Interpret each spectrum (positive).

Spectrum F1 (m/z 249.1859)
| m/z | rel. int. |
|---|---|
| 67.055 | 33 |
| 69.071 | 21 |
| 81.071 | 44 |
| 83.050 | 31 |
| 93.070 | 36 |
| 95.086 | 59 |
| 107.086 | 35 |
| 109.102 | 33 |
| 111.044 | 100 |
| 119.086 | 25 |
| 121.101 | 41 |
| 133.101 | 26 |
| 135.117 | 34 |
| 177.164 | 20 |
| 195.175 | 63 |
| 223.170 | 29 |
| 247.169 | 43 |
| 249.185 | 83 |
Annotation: The ion is C16H25O2+. RT 613 s.
Peaks:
m/z 67.055 C5H7+ loss of C11H18O2
m/z 69.071 C5H9+ loss of C11H16O2
m/z 81.071 C6H9+ loss of C10H16O2
m/z 83.050 C5H7O+ loss of C11H18O
m/z 93.070 C7H9+ loss of C9H16O2
m/z 95.086 C7H11+ loss of C9H14O2
m/z 107.086 C8H11+ loss of C8H14O2
m/z 109.102 C8H13+ loss of C8H12O2
m/z 111.044 C6H7O2+ loss of C10H18
m/z 119.086 C9H11+ loss of C7H14O2
m/z 133.101 C10H13+ loss of C6H12O2
m/z 135.117 C10H15+ loss of C6H10O2
m/z 177.164 C13H21+ loss of C3H4O2
m/z 195.175 C13H23O+ loss of C3H2O
m/z 223.170 C14H23O2+ loss of C2H2
m/z 249.185 C16H25O2+ (precursor)

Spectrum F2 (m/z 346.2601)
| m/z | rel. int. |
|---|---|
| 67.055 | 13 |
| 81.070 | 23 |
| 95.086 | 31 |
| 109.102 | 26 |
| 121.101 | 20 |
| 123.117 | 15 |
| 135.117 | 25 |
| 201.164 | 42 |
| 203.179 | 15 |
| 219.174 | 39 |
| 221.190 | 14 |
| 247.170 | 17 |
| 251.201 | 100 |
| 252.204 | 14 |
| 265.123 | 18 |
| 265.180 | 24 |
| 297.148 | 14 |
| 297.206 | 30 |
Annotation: Ion C18H36NO5+, likely [M+NH4]+ of C18H32O5; structure open. RT 616 s.
Peaks:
m/z 67.055 C5H7+
m/z 81.070 C6H9+
m/z 95.086 C7H11+
m/z 109.102 C8H13+
m/z 123.117 C9H15+
m/z 135.117 C10H15+
m/z 201.164 C15H21+ loss of C3H15NO5
m/z 203.179 C15H23+ loss of C3H13NO5
m/z 219.174 C15H23O+ loss of C3H13NO4
m/z 221.190 C15H25O+ loss of C3H11NO4
m/z 247.170 C16H23O2+ loss of C2H13NO3
m/z 251.201 C16H27O2+ loss of C2H9NO3
m/z 265.180 C16H25O3+ loss of C2H11NO2
m/z 297.206 C17H29O4+ loss of CH7NO

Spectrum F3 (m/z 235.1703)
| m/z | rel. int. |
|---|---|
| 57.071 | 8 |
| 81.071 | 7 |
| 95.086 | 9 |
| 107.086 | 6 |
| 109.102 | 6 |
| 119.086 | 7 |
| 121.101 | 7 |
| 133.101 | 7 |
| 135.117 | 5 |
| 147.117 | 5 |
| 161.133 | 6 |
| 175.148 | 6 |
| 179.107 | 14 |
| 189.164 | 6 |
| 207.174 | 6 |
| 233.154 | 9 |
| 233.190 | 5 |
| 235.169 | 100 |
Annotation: The ion is C15H23O2+. RT 616 s.
Peaks:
m/z 57.071 C4H9+ loss of C11H14O2
m/z 81.071 C6H9+ loss of C9H14O2
m/z 95.086 C7H11+ loss of C8H12O2
m/z 107.086 C8H11+ loss of C7H12O2
m/z 109.102 C8H13+ loss of C7H10O2
m/z 119.086 C9H11+ loss of C6H12O2
m/z 133.101 C10H13+ loss of C5H10O2
m/z 135.117 C10H15+ loss of C5H8O2
m/z 147.117 C11H15+ loss of C4H8O2
m/z 161.133 C12H17+ loss of C3H6O2
m/z 175.148 C13H19+ loss of C2H4O2
m/z 179.107 C11H15O2+ loss of C4H8
m/z 189.164 C14H21+ loss of CH2O2
m/z 207.174 C14H23O+ loss of CO
m/z 235.169 C15H23O2+ (precursor)

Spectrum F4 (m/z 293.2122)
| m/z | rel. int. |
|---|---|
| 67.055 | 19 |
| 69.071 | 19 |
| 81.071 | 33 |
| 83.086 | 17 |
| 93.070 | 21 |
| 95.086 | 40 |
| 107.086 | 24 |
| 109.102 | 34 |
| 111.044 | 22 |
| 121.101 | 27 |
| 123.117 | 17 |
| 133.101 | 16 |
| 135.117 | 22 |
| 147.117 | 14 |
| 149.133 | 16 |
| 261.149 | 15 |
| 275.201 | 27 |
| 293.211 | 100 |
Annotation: The ion is C18H29O3+. RT 614 s.
Peaks:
m/z 67.055 C5H7+
m/z 69.071 C5H9+
m/z 81.071 C6H9+
m/z 83.086 C6H11+
m/z 93.070 C7H9+
m/z 95.086 C7H11+ loss of C11H18O3
m/z 107.086 C8H11+ loss of C10H18O3
m/z 109.102 C8H13+ loss of C10H16O3
m/z 111.044 C6H7O2+ loss of C12H22O
m/z 123.117 C9H15+ loss of C9H14O3
m/z 133.101 C10H13+ loss of C8H16O3
m/z 135.117 C10H15+ loss of C8H14O3
m/z 147.117 C11H15+ loss of C7H14O3
m/z 149.133 C11H17+ loss of C7H12O3
m/z 275.201 C18H27O2+ loss of H2O
m/z 293.211 C18H29O3+ (precursor)

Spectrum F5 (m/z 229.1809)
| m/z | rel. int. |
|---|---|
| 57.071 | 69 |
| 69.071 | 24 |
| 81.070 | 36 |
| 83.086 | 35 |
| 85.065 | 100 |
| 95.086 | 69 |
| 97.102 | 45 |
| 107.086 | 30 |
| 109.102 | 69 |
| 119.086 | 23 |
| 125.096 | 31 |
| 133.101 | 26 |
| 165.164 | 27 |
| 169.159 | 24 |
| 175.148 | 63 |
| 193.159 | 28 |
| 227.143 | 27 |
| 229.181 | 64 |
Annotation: The ion is C13H25O3+. RT 614 s.
Peaks:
m/z 57.071 C4H9+ loss of C9H16O3
m/z 69.071 C5H9+ loss of C8H16O3
m/z 81.070 C6H9+ loss of C7H16O3
m/z 83.086 C6H11+ loss of C7H14O3
m/z 85.065 C5H9O+ loss of C8H16O2
m/z 95.086 C7H11+ loss of C6H14O3
m/z 97.102 C7H13+ loss of C6H12O3
m/z 107.086 C8H11+ loss of C5H14O3
m/z 109.102 C8H13+ loss of C5H12O3
m/z 119.086 C9H11+ loss of C4H14O3
m/z 125.096 C8H13O+ loss of C5H12O2
m/z 133.101 C10H13+ loss of C3H12O3
m/z 165.164 C12H21+ loss of CH2O2 + H2O
m/z 169.159 C11H21O+ loss of C2H4O2
m/z 175.148 C13H19+ loss of 3 H2O
m/z 193.159 C13H21O+ loss of 2 H2O
m/z 229.181 C13H25O3+ (precursor)

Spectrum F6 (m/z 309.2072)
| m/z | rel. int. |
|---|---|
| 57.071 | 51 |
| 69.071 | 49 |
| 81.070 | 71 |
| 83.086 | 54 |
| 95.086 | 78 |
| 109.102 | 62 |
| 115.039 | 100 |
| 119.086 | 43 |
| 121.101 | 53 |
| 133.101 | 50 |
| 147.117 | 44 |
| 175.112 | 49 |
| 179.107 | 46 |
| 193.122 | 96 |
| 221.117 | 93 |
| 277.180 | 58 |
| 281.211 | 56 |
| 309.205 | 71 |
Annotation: The ion is C18H29O4+. RT 616 s.
Peaks:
m/z 57.071 C4H9+
m/z 69.071 C5H9+
m/z 81.070 C6H9+
m/z 83.086 C6H11+
m/z 95.086 C7H11+
m/z 109.102 C8H13+
m/z 115.039 C5H7O3+ loss of C13H22O
m/z 119.086 C9H11+ loss of C9H18O4
m/z 133.101 C10H13+ loss of C8H16O4
m/z 147.117 C11H15+ loss of C7H14O4
m/z 175.112 C12H15O+ loss of C6H14O3
m/z 179.107 C11H15O2+ loss of C7H14O2
m/z 193.122 C12H17O2+ loss of C6H12O2
m/z 221.117 C13H17O3+ loss of C5H12O
m/z 277.180 C17H25O3+ loss of CH4O
m/z 281.211 C17H29O3+ loss of CO
m/z 309.205 C18H29O4+ (precursor)

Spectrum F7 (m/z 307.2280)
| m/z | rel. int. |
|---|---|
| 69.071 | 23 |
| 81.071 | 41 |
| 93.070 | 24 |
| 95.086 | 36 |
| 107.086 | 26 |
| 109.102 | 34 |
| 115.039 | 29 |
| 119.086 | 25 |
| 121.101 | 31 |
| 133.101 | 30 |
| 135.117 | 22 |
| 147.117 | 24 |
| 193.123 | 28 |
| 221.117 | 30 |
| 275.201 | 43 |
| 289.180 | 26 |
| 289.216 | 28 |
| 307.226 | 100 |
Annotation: The ion is C19H31O3+. RT 616 s.
Peaks:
m/z 69.071 C5H9+
m/z 81.071 C6H9+
m/z 93.070 C7H9+
m/z 95.086 C7H11+
m/z 107.086 C8H11+
m/z 109.102 C8H13+ loss of C11H18O3
m/z 115.039 C5H7O3+ loss of C14H24
m/z 119.086 C9H11+ loss of C10H20O3
m/z 133.101 C10H13+ loss of C9H18O3
m/z 135.117 C10H15+ loss of C9H16O3
m/z 147.117 C11H15+ loss of C8H16O3
m/z 193.123 C12H17O2+ loss of C7H14O
m/z 221.117 C13H17O3+ loss of C6H14
m/z 275.201 C18H27O2+ loss of CH4O
m/z 289.216 C19H29O2+ loss of H2O
m/z 307.226 C19H31O3+ (precursor)

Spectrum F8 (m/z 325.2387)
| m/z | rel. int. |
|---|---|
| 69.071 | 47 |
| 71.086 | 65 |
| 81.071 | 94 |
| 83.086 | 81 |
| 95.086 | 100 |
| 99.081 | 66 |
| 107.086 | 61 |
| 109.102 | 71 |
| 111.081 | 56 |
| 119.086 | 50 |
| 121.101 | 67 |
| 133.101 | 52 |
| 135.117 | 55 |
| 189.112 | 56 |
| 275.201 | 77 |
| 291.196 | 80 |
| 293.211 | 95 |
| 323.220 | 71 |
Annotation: Ion C19H33O4+, likely [M+H]+ of C19H32O4; structure open. RT 614 s.
Peaks:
m/z 69.071 C5H9+
m/z 71.086 C5H11+
m/z 81.071 C6H9+
m/z 83.086 C6H11+
m/z 95.086 C7H11+
m/z 99.081 C6H11O+
m/z 107.086 C8H11+
m/z 109.102 C8H13+
m/z 111.081 C7H11O+
m/z 119.086 C9H11+
m/z 133.101 C10H13+ loss of C9H20O4
m/z 135.117 C10H15+ loss of C9H18O4
m/z 189.112 C9H17O4+ loss of C10H16
m/z 275.201 C18H27O2+ loss of CH6O2
m/z 291.196 C18H27O3+ loss of CH6O
m/z 293.211 C18H29O3+ loss of CH4O

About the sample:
Listed for the study as a whole: Synechococcus, environmental samples
Mass spectrometer: Q Exactive HF-X
Preparation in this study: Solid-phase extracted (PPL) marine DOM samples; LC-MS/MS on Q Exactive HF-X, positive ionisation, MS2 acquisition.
Method: positive mode, MS2, Q Exactive HF-X
Data set: DOM Interlab-LCMS 2021 - lab 18
